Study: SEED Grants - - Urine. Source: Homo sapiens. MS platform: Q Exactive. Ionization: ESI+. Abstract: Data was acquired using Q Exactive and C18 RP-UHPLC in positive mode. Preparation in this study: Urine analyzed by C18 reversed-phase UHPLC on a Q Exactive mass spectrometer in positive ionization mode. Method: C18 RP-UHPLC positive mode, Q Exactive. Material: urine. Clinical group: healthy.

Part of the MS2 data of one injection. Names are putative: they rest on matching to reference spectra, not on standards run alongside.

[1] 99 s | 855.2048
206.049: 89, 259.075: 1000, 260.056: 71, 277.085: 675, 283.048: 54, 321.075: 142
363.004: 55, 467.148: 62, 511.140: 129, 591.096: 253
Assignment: Unknown.

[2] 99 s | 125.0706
79.054: 45, 80.050: 35 = C5H6N+ (loss of CH3NO), 82.065: 47 = C5H8N+ (loss of HNCO), 84.044: 44 = C4H6NO+ (loss of C2H3N), 84.960: 89, 96.044: 42 = C5H6NO+ (loss of CH3N)
96.068: 234, 97.076: 413 = C5H9N2+ (loss of CO), 108.044: 146 = C6H6NO+ (loss of NH3), 125.071: 1000 = C6H9N2O+ (precursor)
Assignment: Ion C6H9N2O+, likely [M+H]+ of C6H8N2O; structure open.

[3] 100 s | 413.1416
120.065: 197 = C4H10NO3+, 136.062: 1000 = C5H6N5+ protonated adenine, 162.041: 869 = C6H4N5O+, 281.099: 676 = C10H13N6O4+, 282.100: 45
Assignment: C15H20N6O8, seen as [M+H]+. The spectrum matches N6-Threonylcarbamoyladenosine, CC(O)C(NC(=O)Nc1ncnc2c1ncn2C1OC(CO)C(O)C1O)C(=O)O (MSI level 2). Stereochemistry is not determined. Belongs to Nucleosides, nucleotides, and analogues / Purine nucleosides.

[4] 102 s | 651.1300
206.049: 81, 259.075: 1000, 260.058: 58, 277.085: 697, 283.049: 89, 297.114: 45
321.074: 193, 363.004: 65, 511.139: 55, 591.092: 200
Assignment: Unknown.

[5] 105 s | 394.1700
59.050: 726 = C3H7O+, 79.054: 123 = C6H7+, 85.029: 113 = C4H5O2+, 107.049: 225 = C7H7O+, 109.101: 372 = C8H13+, 137.096: 418 = C9H13O+
141.018: 419 = C6H5O4+, 159.028: 80 = C6H7O5+, 165.091: 1000 = C10H13O2+, 183.102: 189 = C10H15O3+
Assignment: Ion C16H28NO10+, likely [M+NH4]+ of C16H24O10; structure open.

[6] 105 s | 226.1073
69.070: 225 = C5H9+, 84.044: 539 = C4H6NO+, 86.096: 85 = C5H12N+, 97.065: 133 = C6H9O+, 102.055: 119 = C4H8NO2+, 114.091: 241 = C6H12NO+
130.050: 1000 = C5H8NO3+ (loss of C6H8O), 149.060: 384 = C9H9O2+ (loss of C2H7NO2), 191.070: 103 = C11H11O3+ (loss of H2O + NH3), 209.081: 178 = C11H13O4+ (loss of NH3)
Assignment: Composition C11H16NO4+; not identified further. Likely class: Carboxylic acids and derivatives.

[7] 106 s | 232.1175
61.040: 555, 72.081: 321, 83.086: 387 = C6H11+, 153.028: 316, 157.086: 718 = C8H13O3+ (loss of C2H5NO2), 158.096: 520
168.102: 1000 = C9H14NO2+ (loss of CH2O2 + H2O), 175.096: 903 = C8H15O4+ (loss of C2H3NO), 186.113: 572 = C9H16NO3+ (loss of CH2O2), 214.107: 583 = C10H16NO4+ (loss of H2O)
Assignment: Tentative: Suberyl glycine (C10H17NO5, [M+H]+), C(CCCC(=O)O)CCC(O)=NCC(=O)O, or a close isomer.

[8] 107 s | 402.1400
61.040: 179, 114.066: 51, 123.044: 62 = C7H7O2+, 131.049: 50 = C9H7O+, 149.060: 788 = C9H9O2+, 191.070: 286 = C11H11O3+
209.081: 1000 = C11H13O4+, 210.084: 53, 227.124: 59, 323.033: 62
Assignment: Ion C17H24NO10+, likely [M+NH4]+ of C17H20O10; structure open.
Structure candidates for C17H20O10 [M+NH4]+, most likely first: O=C1CCC(Cc2ccc(O)c(OC3OC(C(=O)O)C(O)C(O)C3O)c2)O1: 0.18; O=C1CCC(Cc2ccc(OC3OC(C(=O)O)C(O)C(O)C3O)c(O)c2)O1: 0.10; something else: 0.72

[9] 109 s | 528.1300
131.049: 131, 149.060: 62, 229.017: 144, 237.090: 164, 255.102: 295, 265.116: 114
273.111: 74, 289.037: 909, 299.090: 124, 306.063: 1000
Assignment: Unassigned.

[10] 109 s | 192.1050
61.011: 259 = C2H5S+, 69.070: 1000 = C5H9+, 73.065: 161 = C4H9O+, 87.026: 72 = C4H7S+, 97.065: 285 = C6H9O+ (loss of C2H9NOS), 115.075: 689 = C6H11O2+ (loss of C2H7NS)
175.079: 937 = C8H15O2S+ (loss of NH3)
Assignment: Composition C8H18NO2S+; not identified further.

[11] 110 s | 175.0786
61.011: 215 = C2H5S+, 69.070: 1000 = C5H9+, 73.065: 172 = C4H9O+, 87.026: 46 = C4H7S+ (loss of C4H8O2), 97.065: 133 = C6H9O+ (loss of C2H6OS), 115.075: 134 = C6H11O2+ (loss of C2H4S)
Assignment: Composition C8H15O2S+; not identified further.

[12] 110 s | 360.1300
85.028: 90 = C4H5O2+, 86.096: 82, 121.065: 248 = C8H9O+, 141.018: 168 = C6H5O4+, 149.060: 1000 = C9H9O2+, 153.054: 241 = C8H9O3+
167.071: 165 = C9H11O3+, 169.133: 72, 170.057: 139 = C8H10O4+•, 185.081: 551 = C9H13O4+
Assignment: Ion C15H22NO9+, likely [M+NH4]+ of C15H18O9; structure open. Likely class: Organooxygen compounds.
Structure candidates for C15H18O9 [M+NH4]+, most likely first: O=C(CCc1cccc(O)c1)OC1OC(C(=O)O)C(O)C(O)C1O: 0.10; something else: 0.90

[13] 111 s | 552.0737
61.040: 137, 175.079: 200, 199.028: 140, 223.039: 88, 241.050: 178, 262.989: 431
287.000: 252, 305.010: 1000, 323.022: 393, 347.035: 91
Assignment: No annotation.

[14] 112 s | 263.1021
116.070: 250 = C5H10NO2+, 120.081: 221 = C8H10N+, 130.065: 124 = C9H8N+, 157.076: 1000 = C10H9N2+, 158.060: 148 = C10H8NO+, 175.086: 565 = C10H11N2O+ (loss of C3H4O3)
203.081: 212 = C11H11N2O2+ (loss of C2H4O2), 217.097: 67 = C12H13N2O2+ (loss of CH2O2), 221.092: 231 = C11H13N2O3+ (loss of C2H2O), 245.091: 93 = C13H13N2O3+ (loss of H2O)
Assignment: Ion C13H15N2O4+, likely [M+H]+ of C13H14N2O4; structure open.
Structure candidates for C13H14N2O4 [M+H]+, most likely first: CC(=O)N1C(C(=O)O)CC2(O)c3ccccc3NC12: 0.40; 2-acetamido-3-(2-oxo-1,3-dihydroindol-3-yl)propanoic acid, CC(=O)NC(CC1C(=O)Nc2ccccc21)C(=O)O: 0.16; something else: 0.44

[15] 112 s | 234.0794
61.011: 294 = C2H5S+, 71.049: 495 = C4H7O+, 78.037: 598 = C2H8NS+, 87.008: 275 = C3H3O3+, 114.091: 394 = C6H12NO+, 146.027: 637 = C5H8NO2S+ (loss of C4H8O2)
147.011: 390 = C5H7O3S+ (loss of C4H9NO), 148.079: 1000 = C6H14NOS+ (loss of C3H2O3), 164.038: 989 = C5H10NO3S+ (loss of C4H6O), 216.069: 155 = C9H14NO3S+ (loss of H2O)
Assignment: Ion C9H16NO4S+, likely [M+H]+ of C9H15NO4S; structure open. Likely class: Fatty Acyls.
Structure candidates for C9H15NO4S [M+H]+, most likely first: CC(C)C(=O)NCCSC(=O)CC(=O)O: 0.26; CCCC(=O)NCCSC(=O)CC(=O)O (in silico): 0.03; something else: 0.71

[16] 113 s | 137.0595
55.055: 61 = C4H7+ (loss of C4H2O2), 67.055: 77 = C5H7+ (loss of C3H2O2), 81.070: 142 = C6H9+ (loss of C2O2), 91.054: 384 = C7H7+ (loss of CH2O2), 93.070: 56 = C7H9+ (loss of CO2), 109.065: 99 = C7H9O+ (loss of CO)
110.060: 89, 120.044: 95, 122.036: 188 = C7H6O2+•, 137.060: 1000 = C8H9O2+ (precursor)
Assignment: Composition C8H9O2+; not identified further.

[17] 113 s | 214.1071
72.081: 579 = C4H10N+, 83.086: 554 = C6H11+, 88.076: 520 = C4H10NO+, 105.070: 394 = C8H9+, 107.049: 411 = C7H7O+, 133.101: 494
137.060: 367 = C8H9O2+ (loss of C2H7NO2), 157.086: 518 = C8H13O3+ (loss of C2H3NO), 168.102: 530 = C9H14NO2+ (loss of CH2O2), 175.096: 1000 = C8H15O4+ (loss of C2HN)
Assignment: Composition C10H16NO4+; not identified further.
Structure candidates for C10H17NO5 [M+H-H2O]+, most likely first: Suberyl glycine, O=C(O)CCCCCCC(=O)NCC(=O)O: 0.30; something else: 0.70

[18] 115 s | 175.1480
69.070: 333 = C5H9+, 89.964: 156, 105.070: 114 = C8H9+ (loss of C5H10), 119.085: 535 = C9H11+ (loss of C4H8), 130.065: 138, 132.969: 55
133.101: 475 = C10H13+ (loss of C3H6), 147.117: 68 = C11H15+ (loss of C2H4), 158.060: 112, 175.148: 1000 = C13H19+ (precursor)
Assignment: Composition C13H19+; not identified further.

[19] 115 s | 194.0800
58.066: 82 = C3H8N+, 61.040: 67, 76.039: 657 = C2H6NO2+, 91.054: 1000 = C7H7+, 119.049: 230 = C8H7O+ (loss of C2H5NO2), 120.045: 80 = C7H6NO+ (loss of C3H6O2)
133.065: 185 = C9H9O+ (loss of CH3NO2), 133.101: 74, 135.044: 248 = C8H7O2+ (loss of C2H5NO), 138.066: 146
Assignment: Ion C10H12NO3+, likely [M+H]+ of C10H11NO3; structure open.
Structure candidates for C10H11NO3 [M+H]+, most likely first: Phenylacetylglycine, O=C(O)CNC(=O)Cc1ccccc1: 0.47; something else: 0.53

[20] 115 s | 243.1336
69.070: 109 = C5H9+, 84.044: 825 = C4H6NO+, 86.096: 1000 = C5H12N+, 114.091: 63 = C6H12NO+, 129.066: 429 = C5H9N2O2+, 130.050: 449
132.102: 426 = C6H14NO2+, 147.076: 73, 197.128: 842 = C10H17N2O2+ (loss of CH2O2), 243.135: 87 = C11H19N2O4+ (precursor)
Assignment: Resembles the [M+H]+ spectrum of Pyroglutamylvaline (CC(C)C(NC(=O)C1CCC(=O)N1)C(=O)O, m/z 229.1183); the precursor differs by +CH2. 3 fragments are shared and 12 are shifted. Likely C11H18N2O4, observed as [M+H]+. Probably one more CH2 (methylated form or homolog); the site is not known. Treat the relationship as a lead only.

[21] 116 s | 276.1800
60.081: 156 = C3H10N+, 61.040: 50, 84.081: 50 = C5H10N+, 85.028: 1000 = C4H5O2+, 101.042: 48, 120.081: 141 = C8H10N+
172.097: 60 = C8H14NO3+, 217.107: 60 = C10H17O5+ (loss of C3H9N), 231.113: 116, 276.180: 592 = C13H26NO5+ (precursor)
Assignment: Level 3: CAR 6:0;O | C13H25NO5 | [M+H]+.

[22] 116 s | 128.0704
81.070: 130, 82.065: 640 = C5H8N+ (loss of CH2O2), 83.049: 90 = C5H7O+ (loss of CH3NO), 83.060: 136, 84.044: 163 = C4H6NO+ (loss of C2H4O), 84.081: 237 = C5H10N+ (loss of CO2)
86.060: 250 = C4H8NO+ (loss of C2H2O), 100.076: 286 = C5H10NO+ (loss of CO), 110.060: 307 = C6H8NO+ (loss of H2O), 128.070: 1000 = C6H10NO2+ (precursor)
Assignment: Composition C6H10NO2+; not identified further.

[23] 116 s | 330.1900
60.081: 157 = C3H10N+, 85.028: 531 = C4H5O2+, 141.091: 293 = C8H13O2+, 168.102: 522 = C9H14NO2+, 169.085: 145 = C9H13O3+, 187.096: 341 = C9H15O4+
220.097: 531, 225.112: 175 = C12H17O4+, 271.115: 136, 330.189: 1000 = C16H28NO6+ (precursor)
Assignment: acylcarnitine; CAR 9:2;O2; C16H27NO6; [M+H]+. Only the carbons, unsaturation and extra oxygens of the chain are known.

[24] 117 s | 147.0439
86.060: 328, 91.054: 325 = C7H7+ (loss of C2O2), 100.076: 118, 119.049: 1000 = C8H7O+ (loss of CO), 120.053: 44, 147.044: 877 = C9H7O2+ (precursor)
Assignment: Composition C9H7O2+; not identified further.

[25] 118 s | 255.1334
84.081: 175 = C5H10N+, 152.974: 156, 159.018: 103, 166.086: 383 = C9H12NO2+ (loss of C3H7NO2), 170.984: 109, 177.029: 242
192.102: 129 = C11H14NO2+ (loss of CH5NO2), 209.128: 142 = C11H17N2O2+ (loss of CH2O2), 238.107: 884 = C12H16NO4+ (loss of NH3), 255.134: 1000 = C12H19N2O4+ (precursor)
Assignment: Composition C12H19N2O4+; not identified further.

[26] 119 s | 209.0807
103.054: 64 = C8H7+, 123.044: 198 = C7H7O2+ (loss of C4H6O2), 131.049: 440 = C9H7O+ (loss of C2H6O3), 147.044: 87 = C9H7O2+ (loss of C2H6O2), 149.060: 1000 = C9H9O2+ (loss of C2H4O2), 150.063: 49
163.075: 46 = C10H11O2+ (loss of CH2O2), 191.070: 55 = C11H11O3+ (loss of H2O)
Assignment: Composition C11H13O4+; not identified further.

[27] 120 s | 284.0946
56.050: 150 = C3H6N+, 74.024: 146 = C2H4NO2+, 75.026: 83 = C3H7S+, 85.028: 49 = C4H5O2+, 91.054: 136 = C7H7+, 102.055: 58 = C4H8NO2+
166.053: 270 = C5H12NO3S+, 174.091: 402 = C11H12NO+, 220.097: 1000 = C12H14NO3+ (loss of CH4OS), 221.100: 60
Assignment: Ion C13H18NO4S+, likely [M+H]+ of C13H17NO4S; structure open. Likely class: Carboxylic acids and derivatives.
Structure candidates for C13H17NO4S [M+H]+, most likely first: 4-methylsulfinyl-2-[(2-phenylacetyl)amino]butanoic acid, CS(=O)CCC(NC(=O)Cc1ccccc1)C(=O)O (in silico): 0.22; something else: 0.78

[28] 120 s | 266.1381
60.081: 55 = C3H10N+ protonated trimethylamine, 85.028: 1000 = C4H5O2+ acylcarnitine marker, 105.033: 73 = C7H5O+ benzoyl, 207.065: 170 = C11H11O4+ (loss of C3H9N), 266.138: 253 = C14H20NO4+ (precursor)
Assignment: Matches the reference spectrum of Benzoyl-carnitine. Formula C14H20NO4, ion [M]+, structure C[N+](C)(C)CC(CC(=O)O)OC(=O)c1ccccc1. Class: Benzenoids / Benzene and substituted derivatives.

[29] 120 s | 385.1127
123.044: 107 = C7H7O2+, 131.049: 124 = C9H7O+, 133.065: 254 = C9H9O+, 147.044: 92 = C9H7O2+, 149.060: 1000 = C9H9O2+, 149.096: 74 = C10H13O+
150.063: 46, 191.070: 267 = C11H11O3+, 193.086: 284 = C11H13O3+, 209.081: 594 = C11H13O4+
Assignment: Composition C17H21O10+; not identified further.

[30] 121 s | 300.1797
60.081: 198 = C3H10N+, 69.070: 338 = C5H9+, 85.028: 895 = C4H5O2+, 93.070: 248 = C7H9+, 97.065: 453 = C6H9O+, 121.065: 67 = C8H9O+
139.075: 215 = C8H11O2+, 223.096: 184 = C12H15O4+ (loss of C3H11NO), 232.118: 87 = C10H18NO5+ (loss of C5H8), 300.180: 1000 = C15H26NO5+ (precursor)
Assignment: Level 3: CAR 8:2;O | C15H25NO5 | [M+H]+. Only the carbons, unsaturation and extra oxygens of the chain are known.

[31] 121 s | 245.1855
84.081: 495 = C5H10N+, 86.096: 1000 = C5H12N+, 130.050: 113 = C5H8NO3+, 144.992: 97, 157.076: 354, 158.060: 147
163.003: 326, 182.154: 207 = C11H20NO+ (loss of CH5NO2), 199.087: 92, 245.185: 143 = C12H25N2O3+ (precursor)
Assignment: Ion C12H25N2O3+, likely [M+H]+ of C12H24N2O3; structure open. Likely class: Carboxylic acids and derivatives.

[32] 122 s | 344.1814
55.055: 78 = C4H7+, 70.065: 195 = C4H8N+, 72.081: 241 = C4H10N+, 85.028: 317 = C4H5O2+, 86.096: 185 = C5H12N+, 95.085: 85 = C7H11+
116.071: 1000 = C5H10NO2+, 165.091: 78 = C10H13O2+, 169.086: 450 = C9H13O3+, 201.123: 261 = C9H17N2O3+
Assignment: Ion C15H26N3O6+, likely [M+H]+ of C15H25N3O6; structure open. Likely class: Carboxylic acids and derivatives.

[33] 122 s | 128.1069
69.070: 203 = C5H9+ (loss of C2H5NO), 82.065: 312 = C5H8N+ (loss of C2H6O), 83.060: 76, 84.044: 97 = C4H6NO+ (loss of C3H8), 84.081: 117 = C5H10N+ (loss of C2H4O), 86.060: 122 = C4H8NO+ (loss of C3H6)
86.096: 1000 = C5H12N+ (loss of C2H2O), 100.076: 136 = C5H10NO+ (loss of C2H4), 110.060: 119, 128.107: 166 = C7H14NO+ (precursor)
Assignment: Composition C7H14NO+; not identified further. Possibly formed in the source.

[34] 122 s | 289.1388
86.096: 1000 = C5H12N+, 88.039: 179 = C3H6NO2+, 130.050: 140 = C5H8NO3+, 131.049: 611 = C9H7O+, 132.102: 569 = C6H14NO2+, 149.060: 215 = C9H9O2+
173.973: 297, 225.969: 130, 229.016: 117, 271.974: 138
Assignment: Ion C12H21N2O6+, likely [M+H]+ of C12H20N2O6; structure open. Likely class: Carboxylic acids and derivatives.

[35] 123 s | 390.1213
60.081: 146 = C3H10N+, 85.028: 1000 = C4H5O2+, 137.060: 70 = C8H9O2+, 149.023: 120 = C8H5O3+, 149.060: 293 = C9H9O2+, 215.068: 67
215.125: 69, 251.091: 114 = C13H15O5+, 310.164: 838 = C16H24NO5+ (loss of SO3), 311.168: 81
Assignment: Ion C16H24NO8S+, likely [M+H]+ of C16H23NO8S; structure open.
Structure candidates for C16H23NO8S [M+H]+, most likely first: C[N+](C)(C)CC(CC(=O)[O-])OC(=O)CCc1cccc(OS(=O)(=O)O)c1 (in silico): 0.16; something else: 0.84

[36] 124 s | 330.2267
60.081: 114 = C3H10N+, 85.028: 1000 = C4H5O2+, 120.081: 230 = C8H10N+, 123.117: 150 = C9H15+, 141.091: 139 = C8H13O2+, 169.086: 149 = C9H13O3+
187.097: 198 = C9H15O4+, 253.118: 107, 253.143: 175 = C14H21O4+ (loss of C3H11NO), 330.227: 602 = C17H32NO5+ (precursor)
Assignment: Level 3: CAR 10:1;O | C17H31NO5 | [M+H]+.

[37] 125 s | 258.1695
60.081: 61 = C3H10N+, 85.028: 1000 = C4H5O2+, 97.065: 134 = C6H9O+, 115.075: 52 = C6H11O2+, 199.096: 248 = C10H15O4+ (loss of C3H9N), 258.169: 343 = C13H24NO4+ (precursor)
Assignment: Fragments are those of a acylcarnitine. Mass fits CAR 6:1, C13H23NO4, as [M+H]+.

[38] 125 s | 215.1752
70.065: 194 = C4H8N+, 72.081: 323 = C4H10N+, 86.096: 797 = C5H12N+, 114.091: 115 = C6H12NO+, 116.071: 299 = C5H10NO2+ (loss of C6H13N), 128.107: 531 = C7H14NO+ (loss of C4H9NO)
142.123: 893 = C8H16NO+ (loss of C3H7NO), 145.133: 402 = C7H17N2O+ (loss of C4H6O), 159.149: 1000 = C8H19N2O+ (loss of C3H4O), 215.175: 401 = C11H23N2O2+ (precursor)
Assignment: Ion C11H23N2O2+, likely [M+H]+ of C11H22N2O2; structure open. Likely class: Carboxylic acids and derivatives.
Structure candidates for C11H22N2O2 [M+H]+, most likely first: CCCC(=O)NCCCCNC(=O)CC (in silico): 0.11; N-[5-(propanoylamino)pentyl]propanamide, CCC(=O)NCCCCCNC(=O)CC: 0.03; something else: 0.86
